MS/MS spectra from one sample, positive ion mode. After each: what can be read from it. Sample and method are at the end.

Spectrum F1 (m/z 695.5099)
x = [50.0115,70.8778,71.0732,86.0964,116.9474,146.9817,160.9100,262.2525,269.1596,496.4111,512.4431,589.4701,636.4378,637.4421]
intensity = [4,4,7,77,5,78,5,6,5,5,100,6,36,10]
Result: C37H73N2NaO6P+; most likely C37H73N2O6P as [M+Na]+. No structure assigned. Likely class: Sphingolipids. (p = 0.98). Elutes at 500 s.
Peak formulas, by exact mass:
636.4378 = C34H64NNaO6P+ (loss of C3H9N)
512.4431 = C32H59NNaO2+
262.2525 = C18H32N+
146.9817 = C2H5NaO4P+
86.0964 = C5H12N+

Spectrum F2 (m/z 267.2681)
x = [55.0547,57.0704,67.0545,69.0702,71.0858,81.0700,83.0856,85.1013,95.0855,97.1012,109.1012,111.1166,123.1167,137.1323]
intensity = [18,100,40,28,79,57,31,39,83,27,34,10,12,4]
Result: The ion is C18H35O+. (p = 1.00). Elutes at 507 s.
Peak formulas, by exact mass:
137.1323 = C10H17+
123.1167 = C9H15+
111.1166 = C8H15+
109.1012 = C8H13+
97.1012 = C7H13+
95.0855 = C7H11+
85.1013 = C6H13+
83.0856 = C6H11+
81.0700 = C6H9+
71.0858 = C5H11+
69.0702 = C5H9+
67.0545 = C5H7+
57.0704 = C4H9+
55.0547 = C4H7+

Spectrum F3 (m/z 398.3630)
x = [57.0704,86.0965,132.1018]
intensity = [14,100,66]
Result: The ion is C24H48NO3+. Likely class: Carboxylic acids and derivatives. (p = 0.97). Elutes at 525 s.
Peak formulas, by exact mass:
132.1018 = C6H14NO2+
86.0965 = C5H12N+
57.0704 = C4H9+
Candidates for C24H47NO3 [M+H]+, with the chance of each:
4-methyl-2-(octadecanoylamino)pentanoic acid, CCCCCCCCCCCCCCCCCC(=O)NC(CC(C)C)C(=O)O, p=0.06
3-methyl-2-(octadecanoylamino)pentanoic acid, CCCCCCCCCCCCCCCCCC(=O)NC(C(=O)O)C(C)CC, p=0.04
2-(octadecanoylamino)hexanoic acid, CCCCCCCCCCCCCCCCCC(=O)NC(CCCC)C(=O)O, p=0.04
none of these, p=0.86

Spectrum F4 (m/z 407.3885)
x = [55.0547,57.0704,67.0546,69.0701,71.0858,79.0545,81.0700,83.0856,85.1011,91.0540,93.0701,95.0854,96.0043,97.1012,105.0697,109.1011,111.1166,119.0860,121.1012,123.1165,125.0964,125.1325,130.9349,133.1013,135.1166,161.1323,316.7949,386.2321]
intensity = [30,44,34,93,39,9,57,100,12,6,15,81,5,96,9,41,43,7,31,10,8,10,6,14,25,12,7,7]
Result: The ion is C27H51O2+. (p = 0.96). Elutes at 526 s.
Peak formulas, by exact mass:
161.1323 = C12H17+
135.1166 = C10H15+
133.1013 = C10H13+
125.1325 = C9H17+
125.0964 = C8H13O+
123.1165 = C9H15+
121.1012 = C9H13+
119.0860 = C9H11+
111.1166 = C8H15+
109.1011 = C8H13+
105.0697 = C8H9+
97.1012 = C7H13+
95.0854 = C7H11+
93.0701 = C7H9+
91.0540 = C7H7+
85.1011 = C6H13+
83.0856 = C6H11+
81.0700 = C6H9+
79.0545 = C6H7+
71.0858 = C5H11+
69.0701 = C5H9+
67.0546 = C5H7+
57.0704 = C4H9+
55.0547 = C4H7+

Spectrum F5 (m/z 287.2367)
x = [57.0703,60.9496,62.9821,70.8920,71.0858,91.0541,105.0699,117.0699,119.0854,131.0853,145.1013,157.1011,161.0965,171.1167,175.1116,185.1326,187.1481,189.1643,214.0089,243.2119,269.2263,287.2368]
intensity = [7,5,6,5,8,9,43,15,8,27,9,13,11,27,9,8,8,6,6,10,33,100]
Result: The ion is C20H31O+. (p = 1.00). Elutes at 526 s.
Peak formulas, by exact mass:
287.2368 = precursor
269.2263 = C20H29+ (loss of H2O)
189.1643 = C14H21+ (loss of C6H10O)
187.1481 = C14H19+
185.1326 = C14H17+
175.1116 = C12H15O+
171.1167 = C13H15+
161.0965 = C11H13O+
157.1011 = C12H13+
145.1013 = C11H13+
131.0853 = C10H11+
119.0854 = C9H11+
117.0699 = C9H9+
105.0699 = C8H9+
91.0541 = C7H7+
71.0858 = C5H11+
57.0703 = C4H9+

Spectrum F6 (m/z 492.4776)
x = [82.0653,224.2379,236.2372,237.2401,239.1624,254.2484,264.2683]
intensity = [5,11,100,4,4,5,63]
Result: [M+H-H2O]+ of Cer 32:1;O2, C32H63NO3 (rule-based lipid annotation). Elutes at 528 s.
Peak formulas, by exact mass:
264.2683 = C18H34N+
254.2484 = C16H32NO+
236.2372 = C16H30N+
224.2379 = C15H30N+
82.0653 = C5H8N+

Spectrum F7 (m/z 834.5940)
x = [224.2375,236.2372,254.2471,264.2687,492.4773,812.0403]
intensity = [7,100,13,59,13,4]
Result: C44H84NO13+; most likely C44H83NO13 as [M+H]+. No structure assigned. (p = 1.00). Elutes at 529 s.
Peak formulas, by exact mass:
492.4773 = C32H62NO2+
264.2687 = C18H34N+
254.2471 = C16H32NO+
236.2372 = C16H30N+
224.2375 = C15H30N+

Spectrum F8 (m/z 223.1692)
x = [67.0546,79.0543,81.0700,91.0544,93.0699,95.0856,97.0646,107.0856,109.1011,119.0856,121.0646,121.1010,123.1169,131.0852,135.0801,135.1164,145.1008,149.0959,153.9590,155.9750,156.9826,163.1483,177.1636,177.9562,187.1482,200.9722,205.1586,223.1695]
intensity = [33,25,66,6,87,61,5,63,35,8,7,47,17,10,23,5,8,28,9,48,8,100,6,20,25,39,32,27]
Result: The ion is C14H23O2+. (p = 1.00). Elutes at 531 s.
Peak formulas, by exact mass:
223.1695 = precursor
205.1586 = C14H21O+ (loss of H2O)
187.1482 = C14H19+ (loss of 2 H2O)
177.1636 = C13H21+ (loss of CH2O2)
163.1483 = C12H19+ (loss of C2H4O2)
149.0959 = C10H13O+ (loss of C4H10O)
145.1008 = C11H13+ (loss of C3H10O2)
135.1164 = C10H15+ (loss of C4H8O2)
135.0801 = C9H11O+ (loss of C5H12O)
123.1169 = C9H15+
121.1010 = C9H13+
121.0646 = C8H9O+
119.0856 = C9H11+
109.1011 = C8H13+
107.0856 = C8H11+
97.0646 = C6H9O+
95.0856 = C7H11+
93.0699 = C7H9+
91.0544 = C7H7+
81.0700 = C6H9+
79.0543 = C6H7+
67.0546 = C5H7+

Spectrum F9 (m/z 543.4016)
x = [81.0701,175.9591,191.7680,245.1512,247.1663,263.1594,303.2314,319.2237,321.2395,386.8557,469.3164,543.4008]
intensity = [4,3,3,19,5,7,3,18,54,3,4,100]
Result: Not annotated. Elutes at 532 s.

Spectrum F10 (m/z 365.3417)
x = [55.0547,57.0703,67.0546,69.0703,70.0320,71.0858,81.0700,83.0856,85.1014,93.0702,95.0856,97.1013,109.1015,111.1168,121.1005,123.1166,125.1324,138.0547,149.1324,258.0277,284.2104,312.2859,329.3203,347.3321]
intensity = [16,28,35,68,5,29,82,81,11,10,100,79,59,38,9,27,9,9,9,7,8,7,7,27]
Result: The ion is C24H45O2+. Likely class: Fatty Acyls. (p = 0.99). Elutes at 532 s.
Peak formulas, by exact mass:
329.3203 = C24H41+ (loss of 2 H2O)
149.1324 = C11H17+
125.1324 = C9H17+
123.1166 = C9H15+
121.1005 = C9H13+
111.1168 = C8H15+
109.1015 = C8H13+
97.1013 = C7H13+
95.0856 = C7H11+
93.0702 = C7H9+
85.1014 = C6H13+
83.0856 = C6H11+
81.0700 = C6H9+
71.0858 = C5H11+
69.0703 = C5H9+
67.0546 = C5H7+
57.0703 = C4H9+
55.0547 = C4H7+

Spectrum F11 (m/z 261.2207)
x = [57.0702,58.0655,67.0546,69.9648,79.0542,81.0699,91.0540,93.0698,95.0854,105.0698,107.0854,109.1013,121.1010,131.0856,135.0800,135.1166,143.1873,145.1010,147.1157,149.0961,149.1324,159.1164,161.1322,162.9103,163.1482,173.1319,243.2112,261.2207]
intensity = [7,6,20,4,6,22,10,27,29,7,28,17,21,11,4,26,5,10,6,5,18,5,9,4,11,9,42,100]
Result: The ion is C18H29O+. Likely class: Fatty Acyls. (p = 1.00). Elutes at 535 s.
Peak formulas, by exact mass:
261.2207 = precursor
243.2112 = C18H27+ (loss of H2O)
173.1319 = C13H17+ (loss of C5H12O)
163.1482 = C12H19+ (loss of C6H10O)
161.1322 = C12H17+
159.1164 = C12H15+
149.1324 = C11H17+
149.0961 = C10H13O+
145.1010 = C11H13+
135.1166 = C10H15+
135.0800 = C9H11O+
131.0856 = C10H11+
121.1010 = C9H13+
109.1013 = C8H13+
107.0854 = C8H11+
105.0698 = C8H9+
95.0854 = C7H11+
93.0698 = C7H9+
91.0540 = C7H7+
81.0699 = C6H9+
79.0542 = C6H7+
67.0546 = C5H7+
57.0702 = C4H9+

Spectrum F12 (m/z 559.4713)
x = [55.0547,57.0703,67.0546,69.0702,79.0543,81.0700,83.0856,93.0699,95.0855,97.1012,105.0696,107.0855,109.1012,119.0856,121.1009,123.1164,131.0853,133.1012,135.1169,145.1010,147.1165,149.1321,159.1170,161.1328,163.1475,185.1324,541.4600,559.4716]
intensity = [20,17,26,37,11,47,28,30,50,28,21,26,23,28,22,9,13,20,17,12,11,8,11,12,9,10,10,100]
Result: Best ion formula, uncertain: C36H63O4+. (p = 0.82). Elutes at 536 s.
Peak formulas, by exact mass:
559.4716 = precursor
541.4600 = C36H61O3+ (loss of H2O)
185.1324 = C14H17+
163.1475 = C12H19+
161.1328 = C12H17+
159.1170 = C12H15+
149.1321 = C11H17+
147.1165 = C11H15+
145.1010 = C11H13+
135.1169 = C10H15+
133.1012 = C10H13+
131.0853 = C10H11+
123.1164 = C9H15+
121.1009 = C9H13+
119.0856 = C9H11+
109.1012 = C8H13+
107.0855 = C8H11+
105.0696 = C8H9+
97.1012 = C7H13+
95.0855 = C7H11+
93.0699 = C7H9+
83.0856 = C6H11+
81.0700 = C6H9+
79.0543 = C6H7+
69.0702 = C5H9+
67.0546 = C5H7+
57.0703 = C4H9+
55.0547 = C4H7+

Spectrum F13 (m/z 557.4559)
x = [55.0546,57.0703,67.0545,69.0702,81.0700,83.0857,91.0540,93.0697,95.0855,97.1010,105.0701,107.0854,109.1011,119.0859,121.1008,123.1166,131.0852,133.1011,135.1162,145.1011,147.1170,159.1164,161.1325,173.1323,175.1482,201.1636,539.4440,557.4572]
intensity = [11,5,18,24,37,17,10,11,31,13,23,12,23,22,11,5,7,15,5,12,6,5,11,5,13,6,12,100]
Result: The ion is C36H61O4+. Likely class: Fatty Acyls. (p = 1.00). Elutes at 538 s.
Peak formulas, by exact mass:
557.4572 = precursor
539.4440 = C36H59O3+ (loss of H2O)
201.1636 = C15H21+
175.1482 = C13H19+
173.1323 = C13H17+
161.1325 = C12H17+
159.1164 = C12H15+
147.1170 = C11H15+
145.1011 = C11H13+
135.1162 = C10H15+
133.1011 = C10H13+
131.0852 = C10H11+
123.1166 = C9H15+
121.1008 = C9H13+
119.0859 = C9H11+
109.1011 = C8H13+
107.0854 = C8H11+
105.0701 = C8H9+
97.1010 = C7H13+
95.0855 = C7H11+
93.0697 = C7H9+
91.0540 = C7H7+
83.0857 = C6H11+
81.0700 = C6H9+
69.0702 = C5H9+
67.0545 = C5H7+
57.0703 = C4H9+
55.0546 = C4H7+

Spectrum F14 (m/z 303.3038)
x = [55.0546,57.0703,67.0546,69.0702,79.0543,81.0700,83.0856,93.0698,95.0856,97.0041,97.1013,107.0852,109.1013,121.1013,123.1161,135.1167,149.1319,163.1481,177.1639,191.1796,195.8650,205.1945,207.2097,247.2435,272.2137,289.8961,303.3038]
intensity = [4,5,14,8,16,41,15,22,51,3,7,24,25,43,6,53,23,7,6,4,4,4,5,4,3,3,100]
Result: The ion is C22H39+. Possibly formed in the source. (p = 0.98). Elutes at 545 s.
Peak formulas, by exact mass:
303.3038 = precursor
207.2097 = C15H27+ (loss of C7H12)
205.1945 = C15H25+ (loss of C7H14)
191.1796 = C14H23+
177.1639 = C13H21+
163.1481 = C12H19+
149.1319 = C11H17+
135.1167 = C10H15+
123.1161 = C9H15+
121.1013 = C9H13+
109.1013 = C8H13+
107.0852 = C8H11+
97.1013 = C7H13+
95.0856 = C7H11+
93.0698 = C7H9+
83.0856 = C6H11+
81.0700 = C6H9+
79.0543 = C6H7+
69.0702 = C5H9+
67.0546 = C5H7+
57.0703 = C4H9+
55.0546 = C4H7+

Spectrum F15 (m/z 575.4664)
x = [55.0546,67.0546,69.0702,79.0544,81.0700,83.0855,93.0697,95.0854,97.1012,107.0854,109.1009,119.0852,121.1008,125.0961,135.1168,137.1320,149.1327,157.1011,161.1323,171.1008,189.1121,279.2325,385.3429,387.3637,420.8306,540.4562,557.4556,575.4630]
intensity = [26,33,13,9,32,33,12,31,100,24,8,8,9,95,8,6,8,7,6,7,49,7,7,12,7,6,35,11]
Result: Best ion formula, uncertain: C36H63O5+. (p = 0.90). Elutes at 551 s.
Peak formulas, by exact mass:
575.4630 = precursor
557.4556 = C36H61O4+ (loss of H2O)
279.2325 = C18H31O2+
189.1121 = C9H17O4+
171.1008 = C9H15O3+
161.1323 = C12H17+
157.1011 = C12H13+
149.1327 = C11H17+
137.1320 = C10H17+
135.1168 = C10H15+
125.0961 = C8H13O+
121.1008 = C9H13+
119.0852 = C9H11+
109.1009 = C8H13+
107.0854 = C8H11+
97.1012 = C7H13+
95.0854 = C7H11+
93.0697 = C7H9+
83.0855 = C6H11+
81.0700 = C6H9+
79.0544 = C6H7+
69.0702 = C5H9+
67.0546 = C5H7+
55.0546 = C4H7+

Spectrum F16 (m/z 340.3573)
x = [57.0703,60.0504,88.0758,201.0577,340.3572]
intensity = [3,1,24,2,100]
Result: The ion is C22H46NO+. (p = 0.99). Elutes at 556 s.
Peak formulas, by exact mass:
340.3572 = precursor
88.0758 = C4H10NO+
57.0703 = C4H9+
Candidates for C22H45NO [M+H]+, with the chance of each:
Docosanamide, CCCCCCCCCCCCCCCCCCCCCC(N)=O, p=0.20
4-octadecylmorpholine, CCCCCCCCCCCCCCCCCCN1CCOCC1, p=0.10
4-(16-methylheptadecyl)morpholine, CC(C)CCCCCCCCCCCCCCCN1CCOCC1, p=0.06
none of these, p=0.64

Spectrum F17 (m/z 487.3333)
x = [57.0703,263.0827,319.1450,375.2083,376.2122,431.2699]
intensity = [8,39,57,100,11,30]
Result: C30H48O3P+; most likely C30H47O3P as [M+H]+. No structure assigned. Likely class: Benzene and substituted derivatives. (p = 0.97). Elutes at 557 s.
Peak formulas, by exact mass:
431.2699 = C26H40O3P+ (loss of C4H8)
375.2083 = C22H32O3P+
319.1450 = C18H24O3P+
263.0827 = C14H16O3P+
57.0703 = C4H9+
Candidates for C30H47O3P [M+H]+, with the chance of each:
CCP(=O)(Oc1ccc(C(C)(C)C)cc1C(C)(C)C)Oc1ccc(C(C)(C)C)cc1C(C)(C)C (in silico), p=0.08
bis(2,4-ditert-butyl-6-methylphenyl) hydrogen phosphite, Cc1cc(C(C)(C)C)cc(C(C)(C)C)c1OP(O)Oc1c(C)cc(C(C)(C)C)cc1C(C)(C)C, p=0.06
bis(2,4-ditert-butylphenyl) ethyl phosphite, CCOP(Oc1ccc(C(C)(C)C)cc1C(C)(C)C)Oc1ccc(C(C)(C)C)cc1C(C)(C)C, p=0.04
bis(2,6-ditert-butyl-4-methylphenyl) hydrogen phosphite, Cc1cc(C(C)(C)C)c(OP(O)Oc2c(C(C)(C)C)cc(C)cc2C(C)(C)C)c(C(C)(C)C)c1, p=0.04
none of these, p=0.78

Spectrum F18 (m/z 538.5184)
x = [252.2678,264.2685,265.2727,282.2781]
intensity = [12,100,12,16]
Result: Lipid: Cer 18:1;O2/16:0 (C34H67NO3, [M+H]+). Elutes at 561 s.
Peak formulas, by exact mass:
282.2781 = C18H36NO+
264.2685 = C18H34N+
252.2678 = C17H34N+

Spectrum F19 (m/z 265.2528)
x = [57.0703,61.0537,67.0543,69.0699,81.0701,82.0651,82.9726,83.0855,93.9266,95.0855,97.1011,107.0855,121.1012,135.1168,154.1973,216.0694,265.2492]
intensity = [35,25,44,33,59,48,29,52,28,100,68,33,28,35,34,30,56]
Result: The ion is C18H33O+. (p = 0.99). Elutes at 563 s.
Peak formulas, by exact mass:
135.1168 = C10H15+
121.1012 = C9H13+
107.0855 = C8H11+
97.1011 = C7H13+
95.0855 = C7H11+
83.0855 = C6H11+
81.0701 = C6H9+
69.0699 = C5H9+
67.0543 = C5H7+
57.0703 = C4H9+

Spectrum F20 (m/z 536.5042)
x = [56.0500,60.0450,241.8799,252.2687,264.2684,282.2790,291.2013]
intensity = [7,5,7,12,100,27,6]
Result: ceramide; Cer 18:1;O2/16:1; C34H65NO3; [M+H]+. Elutes at 570 s.
Peak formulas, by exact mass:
282.2790 = C18H36NO+
264.2684 = C18H34N+
252.2687 = C17H34N+
60.0450 = C2H6NO+
56.0500 = C3H6N+

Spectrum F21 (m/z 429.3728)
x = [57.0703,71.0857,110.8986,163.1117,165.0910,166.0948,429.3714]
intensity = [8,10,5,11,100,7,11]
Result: Best ion formula, uncertain: C29H49O2+. (p = 0.86). Elutes at 701 s.
Peak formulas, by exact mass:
429.3714 = precursor
165.0910 = C10H13O2+
163.1117 = C11H15O+
71.0857 = C5H11+
57.0703 = C4H9+

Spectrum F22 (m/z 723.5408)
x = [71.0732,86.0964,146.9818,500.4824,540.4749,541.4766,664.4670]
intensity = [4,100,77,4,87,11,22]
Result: Lipid SM 34:2;O2 (C39H77N2O6P, [M+Na]+); chains and positions are not fixed. (p = 0.97). Elutes at 707 s.
Peak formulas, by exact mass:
664.4670 = C36H68NNaO6P+ (loss of C3H9N)
540.4749 = C34H63NNaO2+
500.4824 = C34H62NO+
146.9818 = C2H5NaO4P+
86.0964 = C5H12N+

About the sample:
Sample origin: Homo sapiens
MS platform: Q Exactive
Sample metadata: clinical group: sleep deprivation; material: blood plasma; extract: methanol-water (4:1); sampling clock time: 5:20; time: Visit1; method: C18 positive mode Q Exactive
Dataset: ONR Primary - Human-Plasma
